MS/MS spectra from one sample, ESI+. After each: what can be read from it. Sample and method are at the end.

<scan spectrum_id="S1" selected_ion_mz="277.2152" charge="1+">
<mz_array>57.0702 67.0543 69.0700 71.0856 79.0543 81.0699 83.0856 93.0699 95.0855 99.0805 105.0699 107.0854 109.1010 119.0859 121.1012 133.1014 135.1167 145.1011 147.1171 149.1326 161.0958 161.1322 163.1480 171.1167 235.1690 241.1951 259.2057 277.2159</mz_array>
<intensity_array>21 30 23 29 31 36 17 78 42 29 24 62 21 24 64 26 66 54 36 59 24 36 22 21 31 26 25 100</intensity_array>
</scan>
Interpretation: Composition C18H29O2+; not identified further. Estimated probability 1.00. tR 7.3 min.
Assigned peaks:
  57.0702: C4H9+
  67.0543: C5H7+
  69.0700: C5H9+
  71.0856: C5H11+
  79.0543: C6H7+
  81.0699: C6H9+
  83.0856: C6H11+
  93.0699: C7H9+
  95.0855: C7H11+
  99.0805: C6H11O+
  105.0699: C8H9+
  107.0854: C8H11+
  109.1010: C8H13+
  119.0859: C9H11+
  121.1012: C9H13+
  133.1014: C10H13+
  135.1167: C10H15+
  145.1011: C11H13+
  147.1171: C11H15+
  149.1326: C11H17+
  161.0958: C11H13O+
  161.1322: C12H17+
  163.1480: C12H19+
  235.1690: C15H23O2+ (loss of C3H6)
  241.1951: C18H25+ (loss of 2 H2O)
  259.2057: C18H27O+ (loss of H2O)
  277.2159: C18H29O2+ precursor

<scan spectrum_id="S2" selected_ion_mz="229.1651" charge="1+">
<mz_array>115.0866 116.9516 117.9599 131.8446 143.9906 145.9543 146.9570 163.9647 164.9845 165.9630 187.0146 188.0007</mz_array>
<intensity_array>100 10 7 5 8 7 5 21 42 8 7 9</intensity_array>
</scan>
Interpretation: Composition C10H21N4O2+; not identified further. Estimated probability 0.99. tR 7.3 min.
Assigned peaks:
  115.0866: C5H11N2O+

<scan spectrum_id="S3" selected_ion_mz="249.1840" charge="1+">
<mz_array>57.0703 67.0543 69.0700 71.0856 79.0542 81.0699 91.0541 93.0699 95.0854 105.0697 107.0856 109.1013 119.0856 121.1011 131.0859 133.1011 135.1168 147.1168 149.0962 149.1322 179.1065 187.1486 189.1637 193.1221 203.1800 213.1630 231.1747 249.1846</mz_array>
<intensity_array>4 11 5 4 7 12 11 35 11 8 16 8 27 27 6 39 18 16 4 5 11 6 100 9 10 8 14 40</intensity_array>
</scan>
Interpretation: Composition C16H25O2+; not identified further. Possibly formed in the source. Estimated probability 1.00. tR 7.3 min.
Assigned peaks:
  57.0703: C4H9+
  67.0543: C5H7+
  69.0700: C5H9+
  79.0542: C6H7+
  81.0699: C6H9+
  91.0541: C7H7+
  93.0699: C7H9+
  95.0854: C7H11+
  105.0697: C8H9+
  107.0856: C8H11+
  109.1013: C8H13+
  119.0856: C9H11+
  121.1011: C9H13+
  131.0859: C10H11+
  133.1011: C10H13+
  135.1168: C10H15+
  147.1168: C11H15+
  149.1322: C11H17+
  179.1065: C11H15O2+ (loss of C5H10)
  187.1486: C14H19+ (loss of C2H6O2)
  189.1637: C14H21+ (loss of C2H4O2)
  193.1221: C12H17O2+ (loss of C4H8)
  203.1800: C15H23+ (loss of CH2O2)
  213.1630: C16H21+ (loss of 2 H2O)
  231.1747: C16H23O+ (loss of H2O)
  249.1846: C16H25O2+ precursor

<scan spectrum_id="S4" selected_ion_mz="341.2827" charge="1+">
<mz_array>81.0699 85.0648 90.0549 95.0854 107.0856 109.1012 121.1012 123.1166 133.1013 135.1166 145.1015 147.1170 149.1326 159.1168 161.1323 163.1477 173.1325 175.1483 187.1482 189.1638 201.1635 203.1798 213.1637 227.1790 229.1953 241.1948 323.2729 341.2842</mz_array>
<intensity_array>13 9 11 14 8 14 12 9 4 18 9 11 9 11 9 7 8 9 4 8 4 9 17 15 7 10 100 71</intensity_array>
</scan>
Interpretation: Composition C24H37O+; not identified further. Estimated probability 1.00. tR 7.3 min.
Candidates, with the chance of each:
  CC(CCC=O)C1CCC2C3CCC4CC(O)CCC4(C)C3=CCC12C as [M+H-H2O]+ (4%)
  CC(=O)CCCC1CCC2C3CC=C4CC(O)CCC4(C)C3CCC12C as [M+H-H2O]+ (3%)
  Lithocholic acid, CC(CCC(=O)O)C1CCC2C3CCC4CC(O)CCC4(C)C3CCC12C as [M+H-2H2O]+ (3%)
  none of these (90%)
Assigned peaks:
  81.0699: C6H9+
  85.0648: C5H9O+
  95.0854: C7H11+
  107.0856: C8H11+
  109.1012: C8H13+
  121.1012: C9H13+
  123.1166: C9H15+
  133.1013: C10H13+
  135.1166: C10H15+
  145.1015: C11H13+
  147.1170: C11H15+
  149.1326: C11H17+
  159.1168: C12H15+
  161.1323: C12H17+
  163.1477: C12H19+
  173.1325: C13H17+
  175.1483: C13H19+
  187.1482: C14H19+
  189.1638: C14H21+
  201.1635: C15H21+
  203.1798: C15H23+
  213.1637: C16H21+
  227.1790: C17H23+
  229.1953: C17H25+
  241.1948: C18H25+
  323.2729: C24H35+ (loss of H2O)
  341.2842: C24H37O+ precursor

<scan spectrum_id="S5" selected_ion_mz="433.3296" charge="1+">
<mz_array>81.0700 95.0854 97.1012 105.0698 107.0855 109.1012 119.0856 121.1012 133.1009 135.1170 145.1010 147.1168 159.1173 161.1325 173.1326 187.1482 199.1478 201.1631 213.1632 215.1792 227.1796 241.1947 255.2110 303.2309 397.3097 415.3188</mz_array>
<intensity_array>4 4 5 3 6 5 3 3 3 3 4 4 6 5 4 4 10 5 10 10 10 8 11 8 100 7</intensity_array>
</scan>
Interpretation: Neutral formula C27H46O5 ([M+H-H2O]+); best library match trihydroxycholestanoic acid, SMILES CC(CCCC(C)C1CCC2C3C(O)CC4CC(O)CCC4(C)C3CC(O)C12C)C(=O)O. tR 7.3 min.
Assigned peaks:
  95.0854: C7H11+
  97.1012: C7H13+
  105.0698: C8H9+
  107.0855: C8H11+
  109.1012: C8H13+
  119.0856: C9H11+
  121.1012: C9H13+
  133.1009: C10H13+
  135.1170: C10H15+
  145.1010: C11H13+
  147.1168: C11H15+
  159.1173: C12H15+
  161.1325: C12H17+
  173.1326: C13H17+
  187.1482: C14H19+
  199.1478: C15H19+
  201.1631: C15H21+
  213.1632: C16H21+
  215.1792: C16H23+
  227.1796: C17H23+
  241.1947: C18H25+
  255.2110: C19H27+
  303.2309: C20H31O2+
  397.3097: C27H41O2+ (loss of 2 H2O)

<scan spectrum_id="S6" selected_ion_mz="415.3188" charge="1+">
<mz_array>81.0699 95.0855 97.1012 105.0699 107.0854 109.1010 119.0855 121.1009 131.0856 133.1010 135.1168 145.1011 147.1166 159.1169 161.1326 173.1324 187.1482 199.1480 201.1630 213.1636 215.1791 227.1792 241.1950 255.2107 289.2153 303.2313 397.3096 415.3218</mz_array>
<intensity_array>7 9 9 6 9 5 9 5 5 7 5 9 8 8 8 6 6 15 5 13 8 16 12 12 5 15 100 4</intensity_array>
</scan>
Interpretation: Composition C27H43O3+; not identified further. Likely class: Steroids and steroid derivatives. Estimated probability 1.00. tR 7.4 min.
Assigned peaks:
  81.0699: C6H9+
  95.0855: C7H11+
  97.1012: C7H13+
  105.0699: C8H9+
  107.0854: C8H11+
  109.1010: C8H13+
  119.0855: C9H11+
  121.1009: C9H13+
  131.0856: C10H11+
  133.1010: C10H13+
  135.1168: C10H15+
  145.1011: C11H13+
  147.1166: C11H15+
  159.1169: C12H15+
  161.1326: C12H17+
  173.1324: C13H17+
  187.1482: C14H19+
  199.1480: C15H19+
  201.1630: C15H21+
  213.1636: C16H21+
  215.1791: C16H23+
  227.1792: C17H23+
  241.1950: C18H25+
  255.2107: C19H27+
  289.2153: C19H29O2+
  303.2313: C20H31O2+
  397.3096: C27H41O2+ (loss of H2O)
  415.3218: C27H43O3+ precursor

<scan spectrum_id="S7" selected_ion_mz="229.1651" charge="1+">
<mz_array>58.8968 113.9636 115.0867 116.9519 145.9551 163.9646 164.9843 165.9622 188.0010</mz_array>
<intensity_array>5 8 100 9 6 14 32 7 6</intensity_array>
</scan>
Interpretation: Composition C10H21N4O2+; not identified further. Estimated probability 0.99. tR 7.4 min.
Assigned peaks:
  115.0867: C5H11N2O+

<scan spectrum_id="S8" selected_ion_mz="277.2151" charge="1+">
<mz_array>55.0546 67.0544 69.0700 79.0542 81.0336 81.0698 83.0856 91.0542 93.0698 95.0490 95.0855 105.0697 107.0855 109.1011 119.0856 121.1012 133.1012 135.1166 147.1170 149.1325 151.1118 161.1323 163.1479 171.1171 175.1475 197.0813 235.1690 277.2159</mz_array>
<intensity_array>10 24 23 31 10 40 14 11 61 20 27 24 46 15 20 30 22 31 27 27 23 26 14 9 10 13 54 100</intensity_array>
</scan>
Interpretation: Composition C18H29O2+; not identified further. Estimated probability 1.00. tR 7.4 min.
Assigned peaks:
  55.0546: C4H7+
  67.0544: C5H7+
  69.0700: C5H9+
  79.0542: C6H7+
  81.0336: C5H5O+
  81.0698: C6H9+
  83.0856: C6H11+
  91.0542: C7H7+
  93.0698: C7H9+
  95.0490: C6H7O+
  95.0855: C7H11+
  105.0697: C8H9+
  107.0855: C8H11+
  109.1011: C8H13+
  119.0856: C9H11+
  121.1012: C9H13+
  133.1012: C10H13+
  135.1166: C10H15+
  147.1170: C11H15+
  149.1325: C11H17+
  151.1118: C10H15O+
  161.1323: C12H17+
  163.1479: C12H19+
  175.1475: C13H19+
  235.1690: C15H23O2+ (loss of C3H6)
  277.2159: C18H29O2+ precursor

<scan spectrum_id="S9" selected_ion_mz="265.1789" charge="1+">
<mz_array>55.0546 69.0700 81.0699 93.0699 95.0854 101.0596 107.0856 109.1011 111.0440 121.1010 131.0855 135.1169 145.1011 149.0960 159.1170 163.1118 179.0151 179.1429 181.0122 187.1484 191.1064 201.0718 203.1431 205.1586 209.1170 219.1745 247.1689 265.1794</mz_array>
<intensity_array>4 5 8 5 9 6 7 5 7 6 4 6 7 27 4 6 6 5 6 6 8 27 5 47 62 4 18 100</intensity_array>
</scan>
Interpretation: Composition C16H25O3+; not identified further. Estimated probability 1.00. tR 7.4 min.
Assigned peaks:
  55.0546: C4H7+
  69.0700: C5H9+
  81.0699: C6H9+
  93.0699: C7H9+
  95.0854: C7H11+
  101.0596: C5H9O2+
  107.0856: C8H11+
  109.1011: C8H13+
  111.0440: C6H7O2+
  121.1010: C9H13+
  131.0855: C10H11+
  135.1169: C10H15+
  145.1011: C11H13+
  149.0960: C10H13O+
  159.1170: C12H15+
  163.1118: C11H15O+
  179.1429: C12H19O+ (loss of C4H6O2)
  187.1484: C14H19+ (loss of C2H6O3)
  191.1064: C12H15O2+ (loss of C4H10O)
  203.1431: C14H19O+ (loss of C2H6O2)
  205.1586: C14H21O+ (loss of C2H4O2)
  209.1170: C12H17O3+ (loss of C4H8)
  219.1745: C15H23O+ (loss of CH2O2)
  247.1689: C16H23O2+ (loss of H2O)
  265.1794: C16H25O3+ precursor

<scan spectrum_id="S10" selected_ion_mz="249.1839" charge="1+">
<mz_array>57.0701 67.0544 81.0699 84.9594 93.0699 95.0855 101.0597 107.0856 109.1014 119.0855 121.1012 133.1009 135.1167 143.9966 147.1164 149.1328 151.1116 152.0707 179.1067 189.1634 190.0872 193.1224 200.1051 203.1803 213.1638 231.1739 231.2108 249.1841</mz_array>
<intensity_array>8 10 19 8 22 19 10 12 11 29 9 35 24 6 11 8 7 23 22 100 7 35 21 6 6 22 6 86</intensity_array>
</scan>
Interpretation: Composition C16H25O2+; not identified further. Possibly formed in the source. Estimated probability 1.00. tR 7.4 min.
Assigned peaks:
  57.0701: C4H9+
  67.0544: C5H7+
  81.0699: C6H9+
  93.0699: C7H9+
  95.0855: C7H11+
  101.0597: C5H9O2+
  107.0856: C8H11+
  109.1014: C8H13+
  119.0855: C9H11+
  121.1012: C9H13+
  133.1009: C10H13+
  135.1167: C10H15+
  147.1164: C11H15+
  149.1328: C11H17+
  151.1116: C10H15O+ (loss of C6H10O)
  179.1067: C11H15O2+ (loss of C5H10)
  189.1634: C14H21+ (loss of C2H4O2)
  193.1224: C12H17O2+ (loss of C4H8)
  203.1803: C15H23+ (loss of CH2O2)
  213.1638: C16H21+ (loss of 2 H2O)
  231.1739: C16H23O+ (loss of H2O)
  249.1841: C16H25O2+ precursor

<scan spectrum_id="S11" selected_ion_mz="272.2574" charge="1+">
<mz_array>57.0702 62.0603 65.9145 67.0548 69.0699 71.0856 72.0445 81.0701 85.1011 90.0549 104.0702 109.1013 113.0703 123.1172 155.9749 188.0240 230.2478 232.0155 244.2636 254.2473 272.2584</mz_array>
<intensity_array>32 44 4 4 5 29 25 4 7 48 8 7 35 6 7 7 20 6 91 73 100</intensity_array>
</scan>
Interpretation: Lipid: NAE 14:0 (C16H33NO2, [M+H]+). tR 7.4 min.
Assigned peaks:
  57.0702: C4H9+
  62.0603: C2H8NO+
  67.0548: C5H7+
  69.0699: C5H9+
  71.0856: C5H11+
  72.0445: C3H6NO+
  81.0701: C6H9+
  85.1011: C6H13+
  90.0549: C3H8NO2+
  104.0702: C4H10NO2+
  109.1013: C8H13+
  123.1172: C9H15+
  230.2478: C14H32NO+ (loss of C2H2O)
  244.2636: C15H34NO+ (loss of CO)
  254.2473: C16H32NO+ (loss of H2O)
  272.2584: C16H34NO2+ precursor

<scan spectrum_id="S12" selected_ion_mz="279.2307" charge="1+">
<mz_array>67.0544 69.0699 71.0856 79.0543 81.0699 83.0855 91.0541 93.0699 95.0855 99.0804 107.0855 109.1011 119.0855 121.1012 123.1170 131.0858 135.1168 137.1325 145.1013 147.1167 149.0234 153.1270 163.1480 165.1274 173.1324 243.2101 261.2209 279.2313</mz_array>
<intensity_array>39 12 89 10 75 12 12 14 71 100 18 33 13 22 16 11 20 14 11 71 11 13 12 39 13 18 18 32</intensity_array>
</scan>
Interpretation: Composition C18H31O2+; not identified further. Estimated probability 1.00. tR 7.5 min.
Assigned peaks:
  67.0544: C5H7+
  69.0699: C5H9+
  71.0856: C5H11+
  79.0543: C6H7+
  81.0699: C6H9+
  83.0855: C6H11+
  91.0541: C7H7+
  93.0699: C7H9+
  95.0855: C7H11+
  99.0804: C6H11O+
  107.0855: C8H11+
  109.1011: C8H13+
  119.0855: C9H11+
  121.1012: C9H13+
  123.1170: C9H15+
  131.0858: C10H11+
  135.1168: C10H15+
  137.1325: C10H17+
  145.1013: C11H13+
  147.1167: C11H15+
  153.1270: C10H17O+
  163.1480: C12H19+
  165.1274: C11H17O+
  243.2101: C18H27+ (loss of 2 H2O)
  261.2209: C18H29O+ (loss of H2O)
  279.2313: C18H31O2+ precursor

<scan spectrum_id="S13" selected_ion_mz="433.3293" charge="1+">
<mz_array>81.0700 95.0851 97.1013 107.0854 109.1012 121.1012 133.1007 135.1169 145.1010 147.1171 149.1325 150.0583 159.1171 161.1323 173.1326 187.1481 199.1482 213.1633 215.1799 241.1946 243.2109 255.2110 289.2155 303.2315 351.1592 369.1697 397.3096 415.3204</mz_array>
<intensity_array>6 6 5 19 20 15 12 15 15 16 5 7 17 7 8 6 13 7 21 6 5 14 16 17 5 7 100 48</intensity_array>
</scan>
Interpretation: Composition C27H45O4+; not identified further. Estimated probability 1.00. tR 7.5 min.
Assigned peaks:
  81.0700: C6H9+
  95.0851: C7H11+
  97.1013: C7H13+
  107.0854: C8H11+
  109.1012: C8H13+
  121.1012: C9H13+
  133.1007: C10H13+
  135.1169: C10H15+
  145.1010: C11H13+
  147.1171: C11H15+
  149.1325: C11H17+
  159.1171: C12H15+
  161.1323: C12H17+
  173.1326: C13H17+
  187.1481: C14H19+
  199.1482: C15H19+
  213.1633: C16H21+
  215.1799: C16H23+
  241.1946: C18H25+
  243.2109: C18H27+
  255.2110: C19H27+
  289.2155: C19H29O2+
  303.2315: C20H31O2+
  397.3096: C27H41O2+ (loss of 2 H2O)
  415.3204: C27H43O3+ (loss of H2O)

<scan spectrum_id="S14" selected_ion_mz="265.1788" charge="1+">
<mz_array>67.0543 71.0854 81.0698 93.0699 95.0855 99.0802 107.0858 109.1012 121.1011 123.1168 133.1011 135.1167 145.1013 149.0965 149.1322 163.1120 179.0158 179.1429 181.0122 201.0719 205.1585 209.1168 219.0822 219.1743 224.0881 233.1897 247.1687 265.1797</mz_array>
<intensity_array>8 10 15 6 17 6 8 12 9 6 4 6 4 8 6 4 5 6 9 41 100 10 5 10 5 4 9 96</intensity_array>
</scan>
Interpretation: Composition C16H25O3+; not identified further. Estimated probability 0.97. tR 7.5 min.
Assigned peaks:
  67.0543: C5H7+
  71.0854: C5H11+
  81.0698: C6H9+
  93.0699: C7H9+
  95.0855: C7H11+
  99.0802: C6H11O+
  107.0858: C8H11+
  109.1012: C8H13+
  121.1011: C9H13+
  123.1168: C9H15+
  133.1011: C10H13+
  135.1167: C10H15+
  145.1013: C11H13+
  149.0965: C10H13O+
  149.1322: C11H17+
  163.1120: C11H15O+
  179.1429: C12H19O+ (loss of C4H6O2)
  205.1585: C14H21O+ (loss of C2H4O2)
  209.1168: C12H17O3+ (loss of C4H8)
  219.1743: C15H23O+ (loss of CH2O2)
  247.1687: C16H23O2+ (loss of H2O)
  265.1797: C16H25O3+ precursor

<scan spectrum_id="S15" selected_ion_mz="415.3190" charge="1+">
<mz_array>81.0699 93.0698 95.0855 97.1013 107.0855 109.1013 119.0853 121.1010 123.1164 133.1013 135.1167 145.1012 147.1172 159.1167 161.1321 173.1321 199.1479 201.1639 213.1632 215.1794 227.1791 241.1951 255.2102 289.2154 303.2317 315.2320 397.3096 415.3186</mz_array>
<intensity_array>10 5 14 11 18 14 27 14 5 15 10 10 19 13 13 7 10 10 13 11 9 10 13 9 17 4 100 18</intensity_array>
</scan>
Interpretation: Composition C27H43O3+; not identified further. Estimated probability 1.00. tR 7.5 min.
Assigned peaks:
  81.0699: C6H9+
  93.0698: C7H9+
  95.0855: C7H11+
  97.1013: C7H13+
  107.0855: C8H11+
  109.1013: C8H13+
  119.0853: C9H11+
  121.1010: C9H13+
  123.1164: C9H15+
  133.1013: C10H13+
  135.1167: C10H15+
  145.1012: C11H13+
  147.1172: C11H15+
  159.1167: C12H15+
  161.1321: C12H17+
  173.1321: C13H17+
  199.1479: C15H19+
  201.1639: C15H21+
  213.1632: C16H21+
  215.1794: C16H23+
  227.1791: C17H23+
  241.1951: C18H25+
  255.2102: C19H27+
  289.2154: C19H29O2+
  303.2317: C20H31O2+
  315.2320: C21H31O2+
  397.3096: C27H41O2+ (loss of H2O)
  415.3186: C27H43O3+ precursor

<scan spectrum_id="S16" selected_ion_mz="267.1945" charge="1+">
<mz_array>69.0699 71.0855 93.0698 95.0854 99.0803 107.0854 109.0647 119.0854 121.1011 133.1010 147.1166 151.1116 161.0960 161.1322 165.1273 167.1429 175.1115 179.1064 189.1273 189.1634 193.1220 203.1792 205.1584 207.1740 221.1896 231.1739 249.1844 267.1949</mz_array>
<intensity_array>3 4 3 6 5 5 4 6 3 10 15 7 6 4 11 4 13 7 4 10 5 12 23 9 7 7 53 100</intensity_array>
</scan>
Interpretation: Likely formula C16H26O3 ([M+H]+, ion C16H27O3+). Estimated probability 0.71. tR 7.5 min.
Candidates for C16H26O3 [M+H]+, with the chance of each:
  3,4-Dimethyl-5-pentyl-2-furanpentanoic acid, CCCCCc1oc(CCCCC(=O)O)c(C)c1C (19%)
  3,4-Dimethyl-5-propyl-2-furanheptanoic acid, CCCc1oc(CCCCCCC(=O)O)c(C)c1C (9%)
  5-Hexyl-2-furanhexanoic acid, CCCCCCc1ccc(CCCCCC(=O)O)o1 (3%)
  none of these (69%)
Assigned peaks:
  69.0699: C5H9+
  71.0855: C5H11+
  93.0698: C7H9+
  95.0854: C7H11+
  99.0803: C6H11O+
  107.0854: C8H11+
  109.0647: C7H9O+
  119.0854: C9H11+
  121.1011: C9H13+
  133.1010: C10H13+
  147.1166: C11H15+
  151.1116: C10H15O+
  161.1322: C12H17+
  165.1273: C11H17O+
  167.1429: C11H19O+
  179.1064: C11H15O2+ (loss of C5H12O)
  189.1273: C13H17O+ (loss of C3H10O2)
  189.1634: C14H21+ (loss of C2H6O3)
  193.1220: C12H17O2+ (loss of C4H10O)
  203.1792: C15H23+ (loss of CH2O2 + H2O)
  205.1584: C14H21O+ (loss of C2H6O2)
  207.1740: C14H23O+ (loss of C2H4O2)
  221.1896: C15H25O+ (loss of CH2O2)
  231.1739: C16H23O+ (loss of 2 H2O)
  249.1844: C16H25O2+ (loss of H2O)
  267.1949: C16H27O3+ precursor

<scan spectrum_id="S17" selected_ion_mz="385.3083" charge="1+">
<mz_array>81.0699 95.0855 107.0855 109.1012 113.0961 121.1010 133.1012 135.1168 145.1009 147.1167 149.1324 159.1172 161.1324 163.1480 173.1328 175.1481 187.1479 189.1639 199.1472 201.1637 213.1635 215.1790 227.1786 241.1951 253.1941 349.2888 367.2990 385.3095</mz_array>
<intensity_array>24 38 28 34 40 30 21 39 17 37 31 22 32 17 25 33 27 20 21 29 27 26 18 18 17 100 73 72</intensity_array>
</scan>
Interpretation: Composition C26H41O2+; not identified further. Estimated probability 0.99. tR 7.5 min.
Assigned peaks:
  81.0699: C6H9+
  95.0855: C7H11+
  107.0855: C8H11+
  109.1012: C8H13+
  113.0961: C7H13O+
  121.1010: C9H13+
  133.1012: C10H13+
  135.1168: C10H15+
  145.1009: C11H13+
  147.1167: C11H15+
  149.1324: C11H17+
  159.1172: C12H15+
  161.1324: C12H17+
  163.1480: C12H19+
  173.1328: C13H17+
  175.1481: C13H19+
  187.1479: C14H19+
  189.1639: C14H21+
  199.1472: C15H19+
  201.1637: C15H21+
  213.1635: C16H21+
  215.1790: C16H23+
  227.1786: C17H23+
  241.1951: C18H25+
  253.1941: C19H25+
  349.2888: C26H37+ (loss of 2 H2O)
  367.2990: C26H39O+ (loss of H2O)
  385.3095: C26H41O2+ precursor

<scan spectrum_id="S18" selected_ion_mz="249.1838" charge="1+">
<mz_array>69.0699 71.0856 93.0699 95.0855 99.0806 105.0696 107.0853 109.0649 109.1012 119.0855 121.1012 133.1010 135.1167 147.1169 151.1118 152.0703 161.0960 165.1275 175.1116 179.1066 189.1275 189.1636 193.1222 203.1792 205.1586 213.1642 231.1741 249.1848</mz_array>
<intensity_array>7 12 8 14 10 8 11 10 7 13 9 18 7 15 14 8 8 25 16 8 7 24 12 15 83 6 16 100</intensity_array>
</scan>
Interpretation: Composition C16H25O2+; not identified further. Estimated probability 1.00. tR 7.5 min.
Assigned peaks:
  69.0699: C5H9+
  71.0856: C5H11+
  93.0699: C7H9+
  95.0855: C7H11+
  99.0806: C6H11O+
  105.0696: C8H9+
  107.0853: C8H11+
  109.0649: C7H9O+
  109.1012: C8H13+
  119.0855: C9H11+
  121.1012: C9H13+
  133.1010: C10H13+
  135.1167: C10H15+
  147.1169: C11H15+
  151.1118: C10H15O+ (loss of C6H10O)
  161.0960: C11H13O+ (loss of C5H12O)
  165.1275: C11H17O+ (loss of C5H8O)
  175.1116: C12H15O+ (loss of C4H10O)
  179.1066: C11H15O2+ (loss of C5H10)
  189.1275: C13H17O+ (loss of C3H8O)
  189.1636: C14H21+ (loss of C2H4O2)
  193.1222: C12H17O2+ (loss of C4H8)
  203.1792: C15H23+ (loss of CH2O2)
  205.1586: C14H21O+ (loss of C2H4O)
  213.1642: C16H21+ (loss of 2 H2O)
  231.1741: C16H23O+ (loss of H2O)
  249.1848: C16H25O2+ precursor

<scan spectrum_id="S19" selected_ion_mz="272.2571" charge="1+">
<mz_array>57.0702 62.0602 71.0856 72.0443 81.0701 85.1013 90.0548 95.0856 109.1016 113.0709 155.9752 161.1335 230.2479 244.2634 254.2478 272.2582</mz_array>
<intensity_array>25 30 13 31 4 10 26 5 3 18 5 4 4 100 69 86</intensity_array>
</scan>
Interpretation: Composition C16H34NO2+; not identified further. Estimated probability 1.00. tR 7.5 min.
Assigned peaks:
  57.0702: C4H9+
  62.0602: C2H8NO+
  71.0856: C5H11+
  72.0443: C3H6NO+
  85.1013: C6H13+
  90.0548: C3H8NO2+
  95.0856: C7H11+
  230.2479: C14H32NO+ (loss of C2H2O)
  244.2634: C15H34NO+ (loss of CO)
  254.2478: C16H32NO+ (loss of H2O)
  272.2582: C16H34NO2+ precursor

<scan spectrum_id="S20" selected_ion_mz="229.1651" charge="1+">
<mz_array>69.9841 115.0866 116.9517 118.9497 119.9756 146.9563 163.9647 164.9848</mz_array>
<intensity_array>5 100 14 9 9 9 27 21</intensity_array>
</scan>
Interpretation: Composition C10H21N4O2+; not identified further. Estimated probability 0.99. tR 7.5 min.
Assigned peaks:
  115.0866: C5H11N2O+

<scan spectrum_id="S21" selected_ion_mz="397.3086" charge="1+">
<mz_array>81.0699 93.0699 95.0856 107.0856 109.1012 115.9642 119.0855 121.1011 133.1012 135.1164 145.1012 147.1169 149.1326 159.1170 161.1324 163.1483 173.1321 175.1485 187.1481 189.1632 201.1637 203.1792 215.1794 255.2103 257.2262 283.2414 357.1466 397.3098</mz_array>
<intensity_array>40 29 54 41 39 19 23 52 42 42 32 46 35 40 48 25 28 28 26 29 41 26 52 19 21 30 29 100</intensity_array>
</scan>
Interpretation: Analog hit: a known compound | CC(CCC(O)C(C)C(=O)O)C1CCC2C3C(O)CC4CC(O)CCC4(C)C3CCC12C | [M+H-2H2O]+ | delta -18.0106 | -H2O. Ion formula C27H41O2+. Treat the relationship as a lead only. tR 7.6 min.
Assigned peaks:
  93.0699: C7H9+
  95.0856: C7H11+
  107.0856: C8H11+
  109.1012: C8H13+
  119.0855: C9H11+
  121.1011: C9H13+
  133.1012: C10H13+
  135.1164: C10H15+
  145.1012: C11H13+
  147.1169: C11H15+
  149.1326: C11H17+
  159.1170: C12H15+
  161.1324: C12H17+
  163.1483: C12H19+
  173.1321: C13H17+
  175.1485: C13H19+
  187.1481: C14H19+
  189.1632: C14H21+
  201.1637: C15H21+
  203.1792: C15H23+
  215.1794: C16H23+
  255.2103: C19H27+
  257.2262: C19H29+
  283.2414: C21H31+
  397.3098: C27H41O2+ precursor

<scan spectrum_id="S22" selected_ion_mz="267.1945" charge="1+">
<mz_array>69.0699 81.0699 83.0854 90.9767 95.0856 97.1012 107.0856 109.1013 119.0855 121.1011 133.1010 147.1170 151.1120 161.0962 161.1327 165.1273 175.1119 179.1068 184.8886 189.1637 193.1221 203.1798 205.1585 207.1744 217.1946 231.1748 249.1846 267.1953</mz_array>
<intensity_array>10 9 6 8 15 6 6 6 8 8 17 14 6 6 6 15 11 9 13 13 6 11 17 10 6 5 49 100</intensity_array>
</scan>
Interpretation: Composition C16H27O3+; not identified further. Estimated probability 1.00. tR 7.6 min.
Candidates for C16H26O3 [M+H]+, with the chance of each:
  3,4-Dimethyl-5-pentyl-2-furanpentanoic acid, CCCCCc1oc(CCCCC(=O)O)c(C)c1C (8%)
  5-Hexyl-2-furanhexanoic acid, CCCCCCc1ccc(CCCCCC(=O)O)o1 (8%)
  5-Pentyl-2-furanheptanoic acid, CCCCCc1ccc(CCCCCCC(=O)O)o1 (5%)
  none of these (79%)
Assigned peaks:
  69.0699: C5H9+
  81.0699: C6H9+
  83.0854: C6H11+
  95.0856: C7H11+
  97.1012: C7H13+
  107.0856: C8H11+
  109.1013: C8H13+
  119.0855: C9H11+
  121.1011: C9H13+
  133.1010: C10H13+
  147.1170: C11H15+
  151.1120: C10H15O+
  161.1327: C12H17+
  165.1273: C11H17O+
  179.1068: C11H15O2+ (loss of C5H12O)
  189.1637: C14H21+ (loss of C2H6O3)
  193.1221: C12H17O2+ (loss of C4H10O)
  203.1798: C15H23+ (loss of CH2O2 + H2O)
  205.1585: C14H21O+ (loss of C2H6O2)
  207.1744: C14H23O+ (loss of C2H4O2)
  231.1748: C16H23O+ (loss of 2 H2O)
  249.1846: C16H25O2+ (loss of H2O)
  267.1953: C16H27O3+ precursor

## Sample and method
Organism or sample type: Panthera tigris
Instrument: Q Exactive
Preparation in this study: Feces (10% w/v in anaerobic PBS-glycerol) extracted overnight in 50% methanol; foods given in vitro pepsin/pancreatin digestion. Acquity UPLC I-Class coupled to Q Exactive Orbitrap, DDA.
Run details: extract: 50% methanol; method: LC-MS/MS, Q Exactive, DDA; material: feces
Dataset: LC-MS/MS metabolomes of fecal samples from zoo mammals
